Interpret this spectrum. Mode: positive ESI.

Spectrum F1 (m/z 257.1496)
	70.0654 : 30 "C4H8N+ (loss of C8H13NO4)"
	84.0810 : 11 "C5H10N+ (loss of C7H11NO4)"
	98.0603 : 9 "C5H8NO+ (loss of C7H13NO3)"
	133.0319 : 13
	140.0700 : 48 "C7H10NO2+ (loss of C5H11NO2)"
	181.1335 : 34 "C10H17N2O+ (loss of C2H4O3)"
	198.1121 : 12 "C10H16NO3+ (loss of C2H5NO)"
	239.0838 : 17
	239.1396 : 11 "C12H19N2O3+ (loss of H2O)"
	257.1503 : 100 "C12H21N2O4+ precursor"
-> Ion formula probably C12H21N2O4+. Elutes at 0.9 min.

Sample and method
Organism: Mus musculus
Instrument: Q Exactive
Preparation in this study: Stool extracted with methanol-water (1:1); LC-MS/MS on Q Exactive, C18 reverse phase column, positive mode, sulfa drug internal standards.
Sample: sleep: sleep deprivation; latitude and longitude as deposited: 42.06 N, 87.67 W; strain: C57BL/6N; time: necropsy; method: C18 reverse phase, positive mode, Q Exactive; treatment: MV; extract: methanol-water (1:1); material: stool
Title: ONR Primary - Stool
